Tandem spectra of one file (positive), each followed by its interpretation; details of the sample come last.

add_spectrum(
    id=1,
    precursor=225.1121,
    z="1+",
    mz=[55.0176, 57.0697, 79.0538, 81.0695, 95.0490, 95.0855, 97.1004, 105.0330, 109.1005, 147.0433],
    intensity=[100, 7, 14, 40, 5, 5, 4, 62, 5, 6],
    assignment=["C3H3O+", "C4H9+", "C6H7+", "C6H9+", "C6H7O+", "C7H11+", "C7H13+", "C7H5O+", "C8H13+", "C9H7O2+ loss of C3H10O2"]
)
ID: Composition C12H17O4+; not identified further. Confidence 0.99. It comes off at 2300 s.

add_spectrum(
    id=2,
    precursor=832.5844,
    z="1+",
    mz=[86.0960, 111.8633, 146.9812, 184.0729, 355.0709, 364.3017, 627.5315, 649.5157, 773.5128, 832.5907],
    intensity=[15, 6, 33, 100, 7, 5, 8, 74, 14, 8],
    assignment=["C5H12N+", "", "C2H5NaO4P+", "", "", "", "", "", "", ""]
)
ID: Composition C46H84NNaO8P+; not identified further. Class: Glycerophospholipids. Confidence 0.97. It comes off at 2298 s.

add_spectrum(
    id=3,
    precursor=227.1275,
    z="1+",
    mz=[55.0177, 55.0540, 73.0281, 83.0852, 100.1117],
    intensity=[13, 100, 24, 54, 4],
    assignment=["C3H3O+", "C4H7+", "C3H5O2+", "C6H11+", ""]
)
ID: Likely formula C12H18O4 ([M+H]+, ion C12H19O4+). Confidence 0.99. It comes off at 2289 s.
Chance of each structure for C12H18O4 [M+H]+: 1,6-Bis(acryloyloxy)hexane, C=CC(=O)OCCCCCCOC(=O)C=C: 49%; (3-methyl-5-prop-2-enoyloxypentyl) prop-2-enoate, C=CC(=O)OCCC(C)CCOC(=O)C=C: 7%; 2-prop-2-enoyloxyhexyl prop-2-enoate, C=CC(=O)OCC(CCCC)OC(=O)C=C: 4%; 5-prop-2-enoyloxyhexyl prop-2-enoate, C=CC(=O)OCCCCC(C)OC(=O)C=C: 4%; something else: 36%

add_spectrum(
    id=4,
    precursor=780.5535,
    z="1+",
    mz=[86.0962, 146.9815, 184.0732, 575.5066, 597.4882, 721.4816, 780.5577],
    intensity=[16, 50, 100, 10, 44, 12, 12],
    assignment=["C5H12N+", "C2H5NaO4P+", "", "C40H65NO+•", "C39H65O4+", "", "precursor"]
)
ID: Composition C42H80NNaO8P+; not identified further. Class: Glycerophospholipids. Confidence 0.99. It comes off at 2288 s.

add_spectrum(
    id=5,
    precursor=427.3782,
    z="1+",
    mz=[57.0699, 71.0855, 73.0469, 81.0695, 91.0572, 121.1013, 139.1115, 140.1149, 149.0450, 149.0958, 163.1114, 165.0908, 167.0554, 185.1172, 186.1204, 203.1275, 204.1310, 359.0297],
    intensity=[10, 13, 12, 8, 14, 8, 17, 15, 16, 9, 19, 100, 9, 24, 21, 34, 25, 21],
    assignment=["C4H9+", "C5H11+", "", "C6H9+", "", "C9H13+", "C9H15O+", "", "", "C10H13O+", "C11H15O+", "C10H13O2+", "", "C10H17O3+", "", "C10H19O4+", "", ""]
)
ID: Likely formula C26H50O4 ([M+H]+, ion C26H51O4+). Class: Fatty Acyls. Confidence 0.98. It comes off at 2282 s.
Chance of each structure for C26H50O4 [M+H]+: Dioctyl sebacate, CCCCCCCCOC(=O)CCCCCCCCC(=O)OCCCCCCCC: 25%; bis (2ethylhexyl) sebacate, CCCCC(CC)COC(=O)CCCCCCCCC(=O)OCC(CC)CCCC: 22%; bis(6-methylheptyl) decanedioate, CC(C)CCCCCOC(=O)CCCCCCCCC(=O)OCCCCCC(C)C: 4%; something else: 49%

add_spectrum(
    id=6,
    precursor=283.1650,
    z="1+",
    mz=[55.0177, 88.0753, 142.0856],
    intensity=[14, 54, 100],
    assignment=["C3H3O+", "C4H10NO+", "C7H12NO2+"]
)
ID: Tentative composition C14H23N2O4+. Confidence 0.74. It comes off at 2285 s.

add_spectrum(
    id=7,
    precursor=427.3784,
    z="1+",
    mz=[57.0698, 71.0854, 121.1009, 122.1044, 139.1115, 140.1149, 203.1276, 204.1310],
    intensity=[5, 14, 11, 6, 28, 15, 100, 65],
    assignment=["C4H9+", "C5H11+", "C9H13+", "", "C9H15O+", "", "C10H19O4+", ""]
)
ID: Likely formula C26H50O4 ([M+H]+, ion C26H51O4+). Class: Fatty Acyls. Confidence 0.99. It comes off at 2293 s.
Chance of each structure for C26H50O4 [M+H]+: bis (2ethylhexyl) sebacate, CCCCC(CC)COC(=O)CCCCCCCCC(=O)OCC(CC)CCCC: 30%; Dioctyl sebacate, CCCCCCCCOC(=O)CCCCCCCCC(=O)OCCCCCCCC: 18%; bis(6-methylheptyl) decanedioate, CC(C)CCCCCOC(=O)CCCCCCCCC(=O)OCCCCCC(C)C: 5%; bis(2-ethylhexyl) 2-ethyloctanedioate, CCCCC(CC)COC(=O)CCCCCC(CC)C(=O)OCC(CC)CCCC: 4%; something else: 43%

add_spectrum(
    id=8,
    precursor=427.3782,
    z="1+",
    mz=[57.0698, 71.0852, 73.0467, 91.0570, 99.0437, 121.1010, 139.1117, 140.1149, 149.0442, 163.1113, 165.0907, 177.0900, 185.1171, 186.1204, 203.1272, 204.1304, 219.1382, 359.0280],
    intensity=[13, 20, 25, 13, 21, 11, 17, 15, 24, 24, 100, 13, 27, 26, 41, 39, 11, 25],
    assignment=["C4H9+", "C5H11+", "", "", "C5H7O2+", "C9H13+", "C9H15O+", "", "", "C11H15O+", "C10H13O2+", "", "C10H17O3+", "", "C10H19O4+", "", "", ""]
)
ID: Likely formula C26H50O4 ([M+H]+, ion C26H51O4+). Class: Fatty Acyls. Confidence 0.98. It comes off at 2295 s.
Chance of each structure for C26H50O4 [M+H]+: Dioctyl sebacate, CCCCCCCCOC(=O)CCCCCCCCC(=O)OCCCCCCCC: 25%; bis (2ethylhexyl) sebacate, CCCCC(CC)COC(=O)CCCCCCCCC(=O)OCC(CC)CCCC: 22%; bis(6-methylheptyl) decanedioate, CC(C)CCCCCOC(=O)CCCCCCCCC(=O)OCCCCCC(C)C: 4%; something else: 49%

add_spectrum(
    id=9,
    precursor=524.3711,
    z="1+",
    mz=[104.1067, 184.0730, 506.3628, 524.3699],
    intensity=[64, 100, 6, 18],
    assignment=["C5H14NO+", "C5H15NO4P+", "", "precursor"]
)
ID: [M+H]+ of LPC 18:0, C26H54NO7P (rule-based lipid annotation). It comes off at 2296 s.

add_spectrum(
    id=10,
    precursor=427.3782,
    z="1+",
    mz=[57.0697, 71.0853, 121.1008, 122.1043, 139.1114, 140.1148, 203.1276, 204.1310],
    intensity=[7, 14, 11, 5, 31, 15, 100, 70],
    assignment=["C4H9+", "C5H11+", "C9H13+", "", "C9H15O+", "", "C10H19O4+", ""]
)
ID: Likely formula C26H50O4 ([M+H]+, ion C26H51O4+). Confidence 0.99. It comes off at 2280 s.
Chance of each structure for C26H50O4 [M+H]+: bis (2ethylhexyl) sebacate, CCCCC(CC)COC(=O)CCCCCCCCC(=O)OCC(CC)CCCC: 30%; Dioctyl sebacate, CCCCCCCCOC(=O)CCCCCCCCC(=O)OCCCCCCCC: 18%; bis(6-methylheptyl) decanedioate, CC(C)CCCCCOC(=O)CCCCCCCCC(=O)OCCCCCC(C)C: 5%; bis(2-ethylhexyl) 2-ethyloctanedioate, CCCCC(CC)COC(=O)CCCCCC(CC)C(=O)OCC(CC)CCCC: 4%; something else: 43%

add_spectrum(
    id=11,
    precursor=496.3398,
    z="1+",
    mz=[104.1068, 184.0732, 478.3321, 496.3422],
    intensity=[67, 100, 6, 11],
    assignment=["C5H14NO+", "C5H15NO4P+", "", "precursor"]
)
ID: Level 3: LPC 16:0 | C24H50NO7P | [M+H]+. It comes off at 2291 s.

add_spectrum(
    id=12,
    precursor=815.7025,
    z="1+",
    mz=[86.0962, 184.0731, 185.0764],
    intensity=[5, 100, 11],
    assignment=["C5H12N+", "C5H15NO4P+", ""]
)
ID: Lipid: SM 42:1;O2 (C47H95N2O6P, [M+H]+). It comes off at 2293 s.

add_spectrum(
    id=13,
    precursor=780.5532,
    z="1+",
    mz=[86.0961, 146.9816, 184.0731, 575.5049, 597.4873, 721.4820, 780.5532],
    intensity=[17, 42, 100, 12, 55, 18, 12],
    assignment=["C5H12N+", "C2H5NaO4P+", "", "C40H65NO+•", "C39H65O4+", "", "precursor"]
)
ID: Composition C42H80NNaO8P+; not identified further. Class: Glycerophospholipids. Confidence 0.99. It comes off at 2299 s.

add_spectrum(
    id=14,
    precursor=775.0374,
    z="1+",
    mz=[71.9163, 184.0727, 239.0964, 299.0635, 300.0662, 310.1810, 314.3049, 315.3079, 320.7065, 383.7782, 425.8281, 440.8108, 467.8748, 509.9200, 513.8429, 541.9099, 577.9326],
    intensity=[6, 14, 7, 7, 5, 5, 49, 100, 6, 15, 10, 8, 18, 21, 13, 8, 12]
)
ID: Unassigned. It comes off at 2297 s.

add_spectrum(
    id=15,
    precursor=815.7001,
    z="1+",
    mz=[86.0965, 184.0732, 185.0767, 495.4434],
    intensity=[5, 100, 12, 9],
    assignment=["C5H12N+", "C5H15NO4P+", "", ""]
)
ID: sphingomyelin; SM 42:1;O2; C47H95N2O6P; [M+H]+. It comes off at 2304 s.

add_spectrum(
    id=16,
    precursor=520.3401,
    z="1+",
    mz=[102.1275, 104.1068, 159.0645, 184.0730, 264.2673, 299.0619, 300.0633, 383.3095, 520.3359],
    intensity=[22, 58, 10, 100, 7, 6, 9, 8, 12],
    assignment=["C6H16N+", "C5H14NO+", "C7H11O4+", "C5H15NO4P+", "C18H34N+", "", "", "", "precursor"]
)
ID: Lipid: LPC 18:2 (C26H50NO7P, [M+H]+). It comes off at 2301 s.

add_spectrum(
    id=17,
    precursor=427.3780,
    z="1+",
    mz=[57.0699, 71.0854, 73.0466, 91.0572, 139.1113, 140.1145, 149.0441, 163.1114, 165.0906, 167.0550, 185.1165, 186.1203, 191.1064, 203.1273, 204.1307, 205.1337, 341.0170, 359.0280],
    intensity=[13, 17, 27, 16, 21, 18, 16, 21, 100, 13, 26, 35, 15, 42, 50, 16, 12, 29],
    assignment=["C4H9+", "C5H11+", "", "", "C9H15O+", "", "", "C11H15O+", "C10H13O2+", "", "C10H17O3+", "", "", "C10H19O4+", "", "", "", ""]
)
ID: Likely formula C26H50O4 ([M+H]+, ion C26H51O4+). Class: Fatty Acyls. Confidence 0.98. It comes off at 2308 s.
Chance of each structure for C26H50O4 [M+H]+: Dioctyl sebacate, CCCCCCCCOC(=O)CCCCCCCCC(=O)OCCCCCCCC: 25%; bis (2ethylhexyl) sebacate, CCCCC(CC)COC(=O)CCCCCCCCC(=O)OCC(CC)CCCC: 22%; bis(6-methylheptyl) decanedioate, CC(C)CCCCCOC(=O)CCCCCCCCC(=O)OCCCCCC(C)C: 4%; something else: 49%

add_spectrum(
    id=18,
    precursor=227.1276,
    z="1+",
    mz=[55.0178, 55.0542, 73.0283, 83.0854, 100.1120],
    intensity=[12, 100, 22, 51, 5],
    assignment=["C3H3O+", "C4H7+", "C3H5O2+", "C6H11+", ""]
)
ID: Composition C12H19O4+; not identified further. Confidence 1.00. It comes off at 2304 s.

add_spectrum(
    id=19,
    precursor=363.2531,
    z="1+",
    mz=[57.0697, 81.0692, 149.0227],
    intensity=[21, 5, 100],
    assignment=["C4H9+", "C6H9+", "C8H5O3+"]
)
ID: Likely formula C22H34O4 ([M+H]+, ion C22H35O4+). Class: Benzene and substituted derivatives. Confidence 0.90. It comes off at 2289 s.
Chance of each structure for C22H34O4 [M+H]+: Diheptyl phthalate, CCCCCCCOC(=O)c1ccccc1C(=O)OCCCCCCC: 30%; Diisoheptyl phthalate, CC(C)CCCCOC(=O)c1ccccc1C(=O)OCCCCC(C)C: 14%; Hexyl octyl phthalate, CCCCCCCCOC(=O)c1ccccc1C(=O)OCCCCCC: 5%; 2-(12-methyltridecoxycarbonyl)benzoic acid, CC(C)CCCCCCCCCCCOC(=O)c1ccccc1C(=O)O: 5%; 2-tetradecoxycarbonylbenzoic acid, CCCCCCCCCCCCCCOC(=O)c1ccccc1C(=O)O: 4%; something else: 42%

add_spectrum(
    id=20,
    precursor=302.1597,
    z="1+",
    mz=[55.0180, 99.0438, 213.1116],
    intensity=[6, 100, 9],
    assignment=["C3H3O+", "C5H7O2+", "C11H17O4+ loss of C3H7NO2"]
)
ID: Composition C14H24NO6+; not identified further. Confidence 0.99. It comes off at 2303 s.

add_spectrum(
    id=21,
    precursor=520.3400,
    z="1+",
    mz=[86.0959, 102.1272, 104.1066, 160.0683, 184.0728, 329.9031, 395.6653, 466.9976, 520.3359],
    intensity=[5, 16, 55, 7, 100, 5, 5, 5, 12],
    assignment=["C5H12N+", "C6H16N+", "C5H14NO+", "", "C5H15NO4P+", "", "", "", "precursor"]
)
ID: Fragments are those of a lysophosphatidylcholine. Mass fits LPC 18:2, C26H50NO7P, as [M+H]+. It comes off at 2288 s.

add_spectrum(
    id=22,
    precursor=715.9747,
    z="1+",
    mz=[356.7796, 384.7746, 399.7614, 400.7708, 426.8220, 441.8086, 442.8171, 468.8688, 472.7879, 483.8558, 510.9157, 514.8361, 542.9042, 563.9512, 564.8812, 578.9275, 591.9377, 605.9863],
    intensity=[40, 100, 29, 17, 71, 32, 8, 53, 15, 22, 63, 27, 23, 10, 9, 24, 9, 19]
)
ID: No confident match or formula. It comes off at 2291 s.

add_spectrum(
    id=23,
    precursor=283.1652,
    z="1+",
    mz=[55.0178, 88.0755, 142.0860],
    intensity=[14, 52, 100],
    assignment=["C3H3O+", "C4H10NO+", "C7H12NO2+"]
)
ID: Tentative composition C14H23N2O4+. Confidence 0.74. It comes off at 2297 s.

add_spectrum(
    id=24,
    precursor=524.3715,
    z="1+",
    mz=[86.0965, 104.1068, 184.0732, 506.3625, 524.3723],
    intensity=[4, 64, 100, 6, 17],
    assignment=["C5H12N+", "C5H14NO+", "C5H15NO4P+", "", "precursor"]
)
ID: Lipid: LPC 18:0 (C26H54NO7P, [M+H]+). It comes off at 2284 s.

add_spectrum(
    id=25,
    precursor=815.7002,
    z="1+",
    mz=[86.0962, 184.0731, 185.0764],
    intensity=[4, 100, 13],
    assignment=["C5H12N+", "C5H15NO4P+", ""]
)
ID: Lipid: SM 42:1;O2 (C47H95N2O6P, [M+H]+). It comes off at 2281 s.

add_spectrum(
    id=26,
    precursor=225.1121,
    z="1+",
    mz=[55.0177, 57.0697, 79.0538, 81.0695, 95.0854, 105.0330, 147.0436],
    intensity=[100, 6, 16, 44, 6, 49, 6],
    assignment=["C3H3O+", "C4H9+", "C6H7+", "C6H9+", "C7H11+", "C7H5O+", "C9H7O2+ loss of C3H10O2"]
)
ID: Likely formula C12H16O4 ([M+H]+, ion C12H17O4+). Confidence 0.92. It comes off at 2286 s.
Chance of each structure for C12H16O4 [M+H]+: (2-prop-2-enoyloxycyclohexyl) prop-2-enoate, C=CC(=O)OC1CCCCC1OC(=O)C=C: 10%; (4-prop-2-enoyloxycyclohexyl) prop-2-enoate, C=CC(=O)OC1CCC(OC(=O)C=C)CC1: 8%; (3-prop-2-enoyloxycyclohexyl) prop-2-enoate, C=CC(=O)OC1CCCC(OC(=O)C=C)C1: 3%; something else: 79%

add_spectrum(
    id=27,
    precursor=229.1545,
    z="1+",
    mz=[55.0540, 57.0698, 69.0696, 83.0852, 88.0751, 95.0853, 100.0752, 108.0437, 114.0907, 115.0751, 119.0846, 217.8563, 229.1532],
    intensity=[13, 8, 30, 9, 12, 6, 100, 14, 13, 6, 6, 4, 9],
    assignment=["C4H7+", "C4H9+", "C5H9+", "C6H11+", "C4H10NO+", "C7H11+", "C5H10NO+", "C6H6NO+", "C6H12NO+", "C6H11O2+", "C9H11+", "", "precursor"]
)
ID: Tentative composition C11H21N2O3+. Confidence 0.81. It comes off at 2286 s.

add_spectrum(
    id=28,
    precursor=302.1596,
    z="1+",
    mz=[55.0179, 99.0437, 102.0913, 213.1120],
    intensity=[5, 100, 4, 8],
    assignment=["C3H3O+", "C5H7O2+", "", "C11H17O4+ loss of C3H7NO2"]
)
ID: Likely formula C14H20O6 ([M+NH4]+, ion C14H24NO6+). Confidence 0.96. It comes off at 2291 s.

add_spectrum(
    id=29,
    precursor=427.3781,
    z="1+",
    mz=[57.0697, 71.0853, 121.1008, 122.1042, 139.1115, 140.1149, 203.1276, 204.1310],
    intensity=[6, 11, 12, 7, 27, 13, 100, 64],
    assignment=["C4H9+", "C5H11+", "C9H13+", "", "C9H15O+", "", "C10H19O4+", ""]
)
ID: Likely formula C26H50O4 ([M+H]+, ion C26H51O4+). Class: Fatty Acyls. Confidence 0.99. It comes off at 2306 s.
Chance of each structure for C26H50O4 [M+H]+: bis (2ethylhexyl) sebacate, CCCCC(CC)COC(=O)CCCCCCCCC(=O)OCC(CC)CCCC: 30%; Dioctyl sebacate, CCCCCCCCOC(=O)CCCCCCCCC(=O)OCCCCCCCC: 18%; bis(6-methylheptyl) decanedioate, CC(C)CCCCCOC(=O)CCCCCCCCC(=O)OCCCCCC(C)C: 5%; bis(2-ethylhexyl) 2-ethyloctanedioate, CCCCC(CC)COC(=O)CCCCCC(CC)C(=O)OCC(CC)CCCC: 4%; something else: 43%

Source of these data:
Sample origin: Homo sapiens
MS platform: Orbitrap Eclipse
Study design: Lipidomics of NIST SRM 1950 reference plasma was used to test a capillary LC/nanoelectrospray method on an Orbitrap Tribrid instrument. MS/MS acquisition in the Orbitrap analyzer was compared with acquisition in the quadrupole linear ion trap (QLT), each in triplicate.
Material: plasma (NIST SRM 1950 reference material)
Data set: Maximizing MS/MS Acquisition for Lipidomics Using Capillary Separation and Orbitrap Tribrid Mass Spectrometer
Keywords: lipidomics, nanoLC, tribrid instrument
